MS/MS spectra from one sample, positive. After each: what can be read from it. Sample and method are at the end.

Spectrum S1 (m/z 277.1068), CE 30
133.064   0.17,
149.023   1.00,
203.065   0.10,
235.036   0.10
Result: Ion formula C15H17O5+; adduct and structure open. Confidence 0.98. It comes off at 1.2 min.
Annotated peaks: 133.064 = C9H9O+; 149.023 = C8H5O3+

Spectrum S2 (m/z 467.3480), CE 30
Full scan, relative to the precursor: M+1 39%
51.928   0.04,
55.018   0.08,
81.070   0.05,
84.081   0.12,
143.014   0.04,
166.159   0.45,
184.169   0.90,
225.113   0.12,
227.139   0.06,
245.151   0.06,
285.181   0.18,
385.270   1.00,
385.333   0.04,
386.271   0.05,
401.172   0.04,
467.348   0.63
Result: Best ion formula, uncertain: C26H47N2O5+. This ion alone may not settle the call. Confidence 0.74. It comes off at 1.2 min.
Annotated peaks: 55.018 = C3H3O+; 81.070 = C6H9+; 84.081 = C5H10N+; 166.159 = C11H20N+; 184.169 = C11H22NO+; 225.113 = C12H17O4+; 227.139 = C11H19N2O3+; 285.181 = C14H25N2O4+; 385.270 = C20H37N2O5+; 467.348 = precursor

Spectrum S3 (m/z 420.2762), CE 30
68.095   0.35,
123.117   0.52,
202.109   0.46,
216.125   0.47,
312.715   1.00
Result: Unknown. It comes off at 1.2 min.

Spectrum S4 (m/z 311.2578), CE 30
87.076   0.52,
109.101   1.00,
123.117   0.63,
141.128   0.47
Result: Ion formula C19H35O3+; adduct and structure open. Confidence 0.93. It comes off at 1.3 min.
Annotated peaks: 109.101 = C8H13+; 123.117 = C9H15+; 141.128 = C9H17O+

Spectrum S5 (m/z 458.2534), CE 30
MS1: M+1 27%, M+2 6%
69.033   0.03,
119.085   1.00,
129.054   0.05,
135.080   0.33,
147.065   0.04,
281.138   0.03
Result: The ion is best explained as C26H36NO6+. It comes off at 1.3 min.
Annotated peaks: 119.085 = C9H11+; 129.054 = C6H9O3+; 135.080 = C9H11O+; 147.065 = C6H11O4+

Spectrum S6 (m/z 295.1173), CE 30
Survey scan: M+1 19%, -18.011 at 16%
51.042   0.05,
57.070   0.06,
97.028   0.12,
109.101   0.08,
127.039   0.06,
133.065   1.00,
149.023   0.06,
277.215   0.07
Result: Ion formula C15H19O6+; adduct and structure open. Confidence 0.99. It comes off at 1.3 min.
Annotated peaks: 57.070 = C4H9+; 97.028 = C5H5O2+; 109.101 = C8H13+; 127.039 = C6H7O3+; 133.065 = C9H9O+; 149.023 = C8H5O3+

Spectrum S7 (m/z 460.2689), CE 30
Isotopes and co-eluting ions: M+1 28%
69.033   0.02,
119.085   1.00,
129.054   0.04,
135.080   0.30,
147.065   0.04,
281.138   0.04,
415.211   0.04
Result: Level 4: C26H38NO6+. It comes off at 1.3 min.
Annotated peaks: 119.085 = C9H11+; 135.080 = C9H11O+; 147.065 = C6H11O4+

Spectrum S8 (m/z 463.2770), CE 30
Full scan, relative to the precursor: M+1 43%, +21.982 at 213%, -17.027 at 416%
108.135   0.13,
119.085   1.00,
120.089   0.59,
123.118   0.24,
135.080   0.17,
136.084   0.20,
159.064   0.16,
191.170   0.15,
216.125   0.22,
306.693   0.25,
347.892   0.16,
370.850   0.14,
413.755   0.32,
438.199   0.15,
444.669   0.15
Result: Unassigned. It comes off at 1.3 min.

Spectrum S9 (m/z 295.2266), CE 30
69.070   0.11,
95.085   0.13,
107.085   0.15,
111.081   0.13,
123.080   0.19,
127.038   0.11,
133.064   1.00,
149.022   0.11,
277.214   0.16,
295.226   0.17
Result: Ion formula C18H31O3+; adduct and structure open. Confidence 0.95. It comes off at 1.3 min.
Annotated peaks: 69.070 = C5H9+; 95.085 = C7H11+; 107.085 = C8H11+; 111.081 = C7H11O+; 123.080 = C8H11O+; 127.038 = C6H7O3+; 133.064 = C9H9O+; 295.226 = precursor

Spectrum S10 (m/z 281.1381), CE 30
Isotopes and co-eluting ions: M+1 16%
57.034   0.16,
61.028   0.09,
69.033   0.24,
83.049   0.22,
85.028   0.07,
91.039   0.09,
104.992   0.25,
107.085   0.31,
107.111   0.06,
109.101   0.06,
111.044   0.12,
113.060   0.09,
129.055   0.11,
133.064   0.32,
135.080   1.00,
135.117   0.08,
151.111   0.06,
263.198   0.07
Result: Ion formula C15H21O5+; adduct and structure open. Confidence 1.00. It comes off at 1.3 min.
Annotated peaks: 57.034 = C3H5O+; 61.028 = C2H5O2+; 69.033 = C4H5O+; 83.049 = C5H7O+; 85.028 = C4H5O2+; 91.039 = C3H7O3+; 107.085 = C8H11+; 109.101 = C8H13+; 111.044 = C6H7O2+; 113.060 = C6H9O2+; 129.055 = C6H9O3+; 133.064 = C9H9O+; 135.080 = C9H11O+; 135.117 = C10H15+; 151.111 = C10H15O+
Chance of each structure for C15H22O6 [M+H-H2O]+: Cc1ccc(C2OC(CO)C(O)C(C(O)CO)O2)cc1C (0.27); Cc1ccc(C2OCC(O)C(C(O)C(O)CO)O2)cc1C (0.09); Cc1ccc(C2OCC(O)C(C(O)C(O)CO)O2)c(C)c1 (0.07); other (0.57)

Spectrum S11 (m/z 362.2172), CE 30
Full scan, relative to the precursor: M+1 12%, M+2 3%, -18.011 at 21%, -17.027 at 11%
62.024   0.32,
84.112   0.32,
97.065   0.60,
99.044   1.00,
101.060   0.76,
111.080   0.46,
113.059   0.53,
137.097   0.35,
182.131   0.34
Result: Ion formula C17H32NO7+; adduct and structure open. Confidence 0.97. It comes off at 1.3 min.
Annotated peaks: 97.065 = C6H9O+; 99.044 = C5H7O2+; 101.060 = C5H9O2+; 111.080 = C7H11O+; 113.059 = C6H9O2+

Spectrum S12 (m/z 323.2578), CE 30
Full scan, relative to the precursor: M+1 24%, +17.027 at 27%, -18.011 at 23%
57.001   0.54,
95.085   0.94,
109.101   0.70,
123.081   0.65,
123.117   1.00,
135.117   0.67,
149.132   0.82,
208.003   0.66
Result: Ion formula C20H35O3+; adduct and structure open. Confidence 0.99. It comes off at 1.3 min.
Annotated peaks: 95.085 = C7H11+; 109.101 = C8H13+; 123.081 = C8H11O+; 123.117 = C9H15+; 135.117 = C10H15+; 149.132 = C11H17+

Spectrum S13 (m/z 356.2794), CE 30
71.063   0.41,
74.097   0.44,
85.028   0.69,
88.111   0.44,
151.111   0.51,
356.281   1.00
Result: Ion formula C20H38NO4+; adduct and structure open. Confidence 0.94. It comes off at 1.3 min.
Annotated peaks: 74.097 = C4H12N+; 85.028 = C4H5O2+; 88.111 = C5H14N+; 151.111 = C10H15O+; 356.281 = precursor

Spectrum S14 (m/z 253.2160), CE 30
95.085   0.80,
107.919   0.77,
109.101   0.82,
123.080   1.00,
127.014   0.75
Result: Ion formula C16H29O2+; adduct and structure open. Confidence 0.93. It comes off at 1.4 min.
Annotated peaks: 95.085 = C7H11+; 109.101 = C8H13+; 123.080 = C8H11O+

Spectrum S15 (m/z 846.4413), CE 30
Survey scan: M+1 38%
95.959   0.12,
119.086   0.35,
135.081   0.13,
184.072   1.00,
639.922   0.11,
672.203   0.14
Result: Unknown. It comes off at 1.4 min.

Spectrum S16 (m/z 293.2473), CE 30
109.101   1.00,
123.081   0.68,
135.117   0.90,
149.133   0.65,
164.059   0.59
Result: Ion formula C19H33O2+; adduct and structure open. Confidence 1.00. It comes off at 1.4 min.
Annotated peaks: 109.101 = C8H13+; 123.081 = C8H11O+; 135.117 = C10H15+; 149.133 = C11H17+
Chance of each structure for C19H32O2 [M+H]+: Androstane-3,17-diol, CC12CCC3C(CCC4CC(O)CCC43C)C1CCC2O (0.26); CC(=O)OC1CCC2C3CCC(C)C(C)(C)C3CCC12C (0.22); androstane-3-peroxol, CC12CCCC1C1CCC3CC(OO)CCC3(C)C1CC2 (0.10); other (0.42)

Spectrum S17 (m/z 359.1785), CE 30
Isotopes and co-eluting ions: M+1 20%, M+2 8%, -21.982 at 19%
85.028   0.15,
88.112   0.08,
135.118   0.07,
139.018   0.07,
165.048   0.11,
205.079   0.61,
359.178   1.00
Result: Formula only (level 4): ion C20H27N2O2S+; adduct uncertain. It comes off at 1.4 min.
Annotated peaks: 85.028 = C4H5O2+; 88.112 = C5H14N+; 165.048 = C8H9N2S+; 205.079 = C11H13N2S+; 359.178 = precursor

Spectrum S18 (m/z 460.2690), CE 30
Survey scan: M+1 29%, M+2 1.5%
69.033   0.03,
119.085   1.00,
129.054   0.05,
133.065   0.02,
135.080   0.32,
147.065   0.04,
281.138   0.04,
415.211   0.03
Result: The ion is best explained as C26H38NO6+. It comes off at 1.4 min.
Annotated peaks: 119.085 = C9H11+; 129.054 = C6H9O3+; 135.080 = C9H11O+

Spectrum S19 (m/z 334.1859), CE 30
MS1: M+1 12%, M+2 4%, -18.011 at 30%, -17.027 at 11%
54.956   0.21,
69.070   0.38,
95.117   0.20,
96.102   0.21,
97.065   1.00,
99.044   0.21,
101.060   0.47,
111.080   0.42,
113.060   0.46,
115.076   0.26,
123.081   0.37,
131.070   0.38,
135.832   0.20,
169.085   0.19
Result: Ion formula C15H28NO7+; adduct and structure open. Confidence 0.97. It comes off at 1.4 min.
Annotated peaks: 69.070 = C5H9+; 97.065 = C6H9O+; 99.044 = C5H7O2+; 101.060 = C5H9O2+; 111.080 = C7H11O+; 113.060 = C6H9O2+; 115.076 = C6H11O2+; 123.081 = C8H11O+; 131.070 = C6H11O3+; 169.085 = C9H13O3+

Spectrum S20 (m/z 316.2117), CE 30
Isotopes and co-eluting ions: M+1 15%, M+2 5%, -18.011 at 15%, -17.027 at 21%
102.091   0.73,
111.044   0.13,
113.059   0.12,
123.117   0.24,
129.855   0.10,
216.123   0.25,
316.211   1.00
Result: Ion formula C16H30NO5+; adduct and structure open. Confidence 0.91. It comes off at 1.4 min.
Annotated peaks: 102.091 = C5H12NO+; 111.044 = C6H7O2+; 113.059 = C6H9O2+; 123.117 = C9H15+; 216.123 = C10H18NO4+; 316.211 = precursor
Chance of each structure for C16H29NO5 [M+H]+: COC(=O)CCC(=O)OCCN1C(C)(C)CC(O)CC1(C)C (0.43); other (0.57)

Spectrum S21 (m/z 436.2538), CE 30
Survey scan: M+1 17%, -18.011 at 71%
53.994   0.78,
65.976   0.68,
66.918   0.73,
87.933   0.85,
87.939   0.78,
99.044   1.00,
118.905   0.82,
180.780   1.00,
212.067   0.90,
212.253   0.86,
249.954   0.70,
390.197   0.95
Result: Unknown. It comes off at 1.4 min.

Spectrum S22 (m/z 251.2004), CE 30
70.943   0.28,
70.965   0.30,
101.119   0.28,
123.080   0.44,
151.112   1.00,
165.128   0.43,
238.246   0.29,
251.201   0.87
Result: Ion formula C16H27O2+; adduct and structure open. Confidence 0.98. It comes off at 1.4 min.
Annotated peaks: 123.080 = C8H11O+; 151.112 = C10H15O+; 165.128 = C11H17O+; 251.201 = precursor

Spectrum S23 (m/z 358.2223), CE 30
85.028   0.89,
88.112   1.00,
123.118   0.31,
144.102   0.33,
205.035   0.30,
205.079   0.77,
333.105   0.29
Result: Ion formula C18H32NO6+; adduct and structure open. Class: Fatty Acyls. Confidence 0.98. It comes off at 1.4 min.
Annotated peaks: 85.028 = C4H5O2+; 88.112 = C5H14N+; 144.102 = C7H14NO2+

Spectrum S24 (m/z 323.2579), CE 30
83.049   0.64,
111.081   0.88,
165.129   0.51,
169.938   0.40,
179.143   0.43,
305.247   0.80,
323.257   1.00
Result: Ion formula C20H35O3+; adduct and structure open. Confidence 0.94. It comes off at 1.4 min.
Annotated peaks: 83.049 = C5H7O+; 111.081 = C7H11O+; 179.143 = C12H19O+; 305.247 = C20H33O2+; 323.257 = precursor
Chance of each structure for C20H34O3 [M+H]+: CCCCCc1oc(CCCCCCCCC(=O)O)c(C)c1C (0.43); 9-(5-heptylfuran-2-yl)nonanoic acid, CCCCCCCc1ccc(CCCCCCCCC(=O)O)o1 (0.06); CCC12CCC(O1)C(C)(CCCC(C)C(=O)CC=C(C)C)OC2 (0.05); other (0.46)

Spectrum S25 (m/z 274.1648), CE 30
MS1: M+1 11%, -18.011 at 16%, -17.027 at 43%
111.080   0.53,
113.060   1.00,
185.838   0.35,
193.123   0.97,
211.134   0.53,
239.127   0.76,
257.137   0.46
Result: C13H24NO5+; most likely C13H20O5 as [M+NH4]+. No structure assigned. Confidence 0.96. It comes off at 1.4 min.
Annotated peaks: 111.080 = C7H11O+; 113.060 = C6H9O2+; 193.123 = C12H17O2+; 239.127 = C13H19O4+

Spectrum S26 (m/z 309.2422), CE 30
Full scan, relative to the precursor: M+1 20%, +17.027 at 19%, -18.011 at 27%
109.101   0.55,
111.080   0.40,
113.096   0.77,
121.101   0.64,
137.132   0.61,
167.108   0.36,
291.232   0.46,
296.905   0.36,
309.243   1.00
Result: Ion formula C19H33O3+; adduct and structure open. Confidence 0.99. It comes off at 1.4 min.
Annotated peaks: 109.101 = C8H13+; 111.080 = C7H11O+; 113.096 = C7H13O+; 121.101 = C9H13+; 137.132 = C10H17+; 291.232 = C19H31O2+; 309.243 = precursor

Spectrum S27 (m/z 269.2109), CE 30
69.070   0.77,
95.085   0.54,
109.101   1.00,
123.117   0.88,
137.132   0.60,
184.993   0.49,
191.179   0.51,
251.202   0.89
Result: Ion formula C16H29O3+; adduct and structure open. Confidence 0.98. It comes off at 1.5 min.
Annotated peaks: 69.070 = C5H9+; 95.085 = C7H11+; 109.101 = C8H13+; 123.117 = C9H15+; 137.132 = C10H17+; 191.179 = C14H23+

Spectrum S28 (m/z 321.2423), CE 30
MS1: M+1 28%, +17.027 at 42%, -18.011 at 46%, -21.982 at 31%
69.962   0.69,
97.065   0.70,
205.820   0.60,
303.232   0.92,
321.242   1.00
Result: Ion formula C20H33O3+; adduct and structure open. Confidence 0.99. It comes off at 1.5 min.
Annotated peaks: 97.065 = C6H9O+; 303.232 = C20H31O2+; 321.242 = precursor

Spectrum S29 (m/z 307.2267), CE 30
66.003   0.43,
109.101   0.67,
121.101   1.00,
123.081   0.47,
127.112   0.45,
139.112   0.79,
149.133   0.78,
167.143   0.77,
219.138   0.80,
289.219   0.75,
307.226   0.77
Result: C19H31O3+; most likely C19H30O3 as [M+H]+. No structure assigned. Confidence 0.99. It comes off at 1.5 min.
Annotated peaks: 109.101 = C8H13+; 121.101 = C9H13+; 127.112 = C8H15O+; 139.112 = C9H15O+; 149.133 = C11H17+; 167.143 = C11H19O+; 219.138 = C14H19O2+; 307.226 = precursor

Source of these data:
Organism: Caenorhabditis elegans
Acquired on: Thermo Orbitrap ID-X Tribrid
Medium: NGM plates with OP50, 51 mM NaCl
Method: positive mode lipidomics, C18
Material: whole worms (day 1 adults)
Genotype: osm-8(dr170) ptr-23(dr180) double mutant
Time: day 1 adult
Run details: sample source: C.Elegans tissue
Project: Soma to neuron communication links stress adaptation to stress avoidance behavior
